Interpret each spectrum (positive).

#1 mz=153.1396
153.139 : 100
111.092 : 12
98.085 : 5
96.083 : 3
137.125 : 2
Ion formula C9H17N2+; adduct and structure open. Likely class: Azepanes. Retention time: 11.9 min.
Annotated peaks: 153.139 = precursor; 111.092 = C6H11N2+ (loss of C3H6)

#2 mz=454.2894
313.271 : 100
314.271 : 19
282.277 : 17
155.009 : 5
LPE 16:0, C21H44NO7P, [M+H]+; lysophosphatidylethanolamine by its class-specific fragments. The spectrum gives chain length, not branching or attachment site. Retention time: 5.8 min.
Annotated peaks: 313.271 = C19H37O3+ (loss of C2H8NO4P); 282.277 = C18H36NO+ (loss of C3H9O6P)

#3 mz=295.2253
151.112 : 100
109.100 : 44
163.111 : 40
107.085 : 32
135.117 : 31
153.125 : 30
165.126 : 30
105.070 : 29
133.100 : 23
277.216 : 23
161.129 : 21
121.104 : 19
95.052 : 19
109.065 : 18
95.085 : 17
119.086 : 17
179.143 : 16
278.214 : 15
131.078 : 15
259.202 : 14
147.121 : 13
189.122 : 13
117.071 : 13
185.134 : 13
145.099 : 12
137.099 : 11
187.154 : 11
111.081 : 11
Ion formula C18H31O3+; adduct and structure open. Retention time: 6.2 min.
Annotated peaks: 277.216 = C18H29O2+ (loss of H2O); 179.143 = C12H19O+ (loss of C6H12O2); 163.111 = C11H15O+ (loss of C7H16O2); 151.112 = C10H15O+ (loss of C8H16O2); 135.117 = C10H15+ (loss of C8H16O3); 133.100 = C10H13+ (loss of C8H18O3); 119.086 = C9H11+ (loss of C9H20O3); 111.081 = C7H11O+ (loss of C11H20O2); 109.100 = C8H13+ (loss of C10H18O3); 109.065 = C7H9O+ (loss of C11H22O2); 107.085 = C8H11+ (loss of C10H20O3); 105.070 = C8H9+ (loss of C10H22O3); 95.085 = C7H11+

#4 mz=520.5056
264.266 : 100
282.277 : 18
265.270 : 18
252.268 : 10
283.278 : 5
[M+H-H2O]+ of Cer 18:1;O2/16:0, C34H67NO3 (rule-based lipid annotation). Retention time: 9.4 min.
Annotated peaks: 282.277 = C18H36NO+; 264.266 = C18H34N+; 252.268 = C17H34N+

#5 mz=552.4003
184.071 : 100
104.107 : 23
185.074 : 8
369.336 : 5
Level 3: LPC 20:0 | C28H58NO7P | [M+H]+. The spectrum gives chain length, not branching or attachment site. Retention time: 6.6 min.
Annotated peaks: 369.336 = C23H45O3+ (loss of C5H14NO4P); 184.071 = C9H12O4+•; 104.107 = C5H14NO+

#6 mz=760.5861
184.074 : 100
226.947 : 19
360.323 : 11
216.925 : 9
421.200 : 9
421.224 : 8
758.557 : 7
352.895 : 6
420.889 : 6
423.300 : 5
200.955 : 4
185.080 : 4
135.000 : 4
Fragments are those of a phosphatidylcholine. Mass fits PC 34:1, C42H82NO8P, as [M+H]+. Sum composition; the individual chains are not resolved. Retention time: 8.3 min.
Annotated peaks: 421.200 = C19H34O8P+; 360.323 = C24H42NO+

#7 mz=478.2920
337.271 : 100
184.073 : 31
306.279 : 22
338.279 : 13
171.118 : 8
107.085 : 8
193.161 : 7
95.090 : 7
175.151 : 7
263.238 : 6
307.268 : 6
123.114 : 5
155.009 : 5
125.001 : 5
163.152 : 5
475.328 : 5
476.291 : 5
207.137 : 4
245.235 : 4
Ion formula C23H45NO7P+; adduct and structure open. Likely class: Glycerophospholipids. Retention time: 5.7 min.
Annotated peaks: 338.279 = C17H41NO3P+ (loss of C6H4O4); 337.271 = C21H37O3+ (loss of C2H8NO4P); 306.279 = C20H36NO+ (loss of C3H9O6P); 263.238 = C18H31O+; 207.137 = C13H19O2+; 184.073 = C5H15NO4P+; 107.085 = C8H11+

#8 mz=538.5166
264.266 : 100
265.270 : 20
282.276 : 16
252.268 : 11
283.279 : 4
ceramide; Cer 18:1;O2/16:0; C34H67NO3; [M+H]+. Double-bond positions are not determined. Retention time: 9.4 min.
Annotated peaks: 282.276 = C18H36NO+; 264.266 = C18H34N+; 252.268 = C17H34N+

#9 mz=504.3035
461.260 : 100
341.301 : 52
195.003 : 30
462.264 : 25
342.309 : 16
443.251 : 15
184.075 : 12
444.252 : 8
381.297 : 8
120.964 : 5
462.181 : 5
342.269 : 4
Lipid LPE 18:0 (C23H48NO7P, [M+Na]+); chains and positions are not fixed. Retention time: 6.4 min.
Annotated peaks: 461.260 = C21H43NaO7P+ (loss of C2H5N); 443.251 = C21H41NaO6P+ (loss of C2H7NO); 381.297 = C21H42NaO4+ (loss of C2H6NO3P); 195.003 = C3H9NaO6P+; 184.075 = C12H10NO+

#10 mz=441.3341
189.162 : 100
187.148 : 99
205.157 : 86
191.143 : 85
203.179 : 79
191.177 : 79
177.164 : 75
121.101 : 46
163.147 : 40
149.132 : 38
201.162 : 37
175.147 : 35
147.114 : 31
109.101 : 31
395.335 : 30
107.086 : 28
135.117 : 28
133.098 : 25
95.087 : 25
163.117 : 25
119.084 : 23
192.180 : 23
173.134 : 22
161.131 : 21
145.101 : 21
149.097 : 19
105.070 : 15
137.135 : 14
Tentative composition C29H45O3+. Retention time: 6.0 min.
Annotated peaks: 205.157 = C14H21O+; 203.179 = C15H23+; 201.162 = C15H21+; 191.143 = C13H19O+; 189.162 = C14H21+; 187.148 = C14H19+; 177.164 = C13H21+; 175.147 = C13H19+; 163.147 = C12H19+; 161.131 = C12H17+; 149.132 = C11H17+; 149.097 = C10H13O+; 145.101 = C11H13+; 135.117 = C10H15+; 121.101 = C9H13+; 109.101 = C8H13+; 107.086 = C8H11+; 105.070 = C8H9+

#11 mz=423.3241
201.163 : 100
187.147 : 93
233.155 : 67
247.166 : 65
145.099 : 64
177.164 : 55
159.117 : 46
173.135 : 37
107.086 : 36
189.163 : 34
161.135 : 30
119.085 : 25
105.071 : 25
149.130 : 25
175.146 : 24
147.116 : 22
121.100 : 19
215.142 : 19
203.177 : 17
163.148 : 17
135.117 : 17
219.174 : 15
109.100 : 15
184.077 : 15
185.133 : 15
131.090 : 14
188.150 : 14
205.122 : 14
Ion formula C29H43O2+; adduct and structure open. Retention time: 7.4 min.
Annotated peaks: 219.174 = C15H23O+; 215.142 = C15H19O+; 205.122 = C13H17O2+; 201.163 = C15H21+; 189.163 = C14H21+; 187.147 = C14H19+; 185.133 = C14H17+; 177.164 = C13H21+; 163.148 = C12H19+; 159.117 = C12H15+; 147.116 = C11H15+; 135.117 = C10H15+; 121.100 = C9H13+; 119.085 = C9H11+; 109.100 = C8H13+; 107.086 = C8H11+

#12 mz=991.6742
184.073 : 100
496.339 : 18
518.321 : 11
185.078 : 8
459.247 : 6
Ion formula C48H101N2O14P2+; adduct and structure open. Retention time: 5.8 min.
Annotated peaks: 184.073 = C5H15NO4P+

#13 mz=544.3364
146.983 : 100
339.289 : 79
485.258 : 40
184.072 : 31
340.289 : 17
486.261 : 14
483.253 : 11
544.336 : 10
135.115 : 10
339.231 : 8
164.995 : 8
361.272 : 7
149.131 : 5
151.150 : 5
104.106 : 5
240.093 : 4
Ion formula C26H52NNaO7P+; adduct and structure open. Likely class: Glycerophospholipids. Retention time: 6.0 min.
Annotated peaks: 544.336 = precursor; 339.289 = C21H39O3+; 339.231 = C23H31O2+; 146.983 = C4H4O4P+; 104.106 = C5H14NO+

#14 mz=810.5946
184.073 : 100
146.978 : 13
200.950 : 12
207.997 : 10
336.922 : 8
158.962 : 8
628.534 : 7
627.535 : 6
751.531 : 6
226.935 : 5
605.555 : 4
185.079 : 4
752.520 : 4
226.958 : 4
Ion formula C44H86NNaO8P+; adduct and structure open. Likely class: Glycerophospholipids. Retention time: 8.5 min.
Annotated peaks: 752.520 = C40H76NNaO8P+ (loss of C4H10); 207.997 = C3H8NNaO6P+

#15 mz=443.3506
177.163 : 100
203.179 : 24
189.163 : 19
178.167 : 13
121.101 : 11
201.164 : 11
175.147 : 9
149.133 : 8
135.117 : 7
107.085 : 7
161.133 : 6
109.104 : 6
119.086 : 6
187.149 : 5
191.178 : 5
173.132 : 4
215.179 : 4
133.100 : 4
Ion C29H47O3+, likely [M+H]+ of C29H46O3; structure open. Likely class: Prenol lipids. Retention time: 5.6 min.
Annotated peaks: 215.179 = C16H23+; 203.179 = C15H23+; 201.164 = C15H21+; 191.178 = C14H23+; 189.163 = C14H21+; 187.149 = C14H19+; 177.163 = C13H21+; 175.147 = C13H19+; 173.132 = C13H17+; 161.133 = C12H17+; 149.133 = C11H17+; 135.117 = C10H15+; 133.100 = C10H13+; 121.101 = C9H13+; 119.086 = C9H11+; 107.085 = C8H11+

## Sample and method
Source given for the study: animalia
Mass spectrometer: maXis
Preparation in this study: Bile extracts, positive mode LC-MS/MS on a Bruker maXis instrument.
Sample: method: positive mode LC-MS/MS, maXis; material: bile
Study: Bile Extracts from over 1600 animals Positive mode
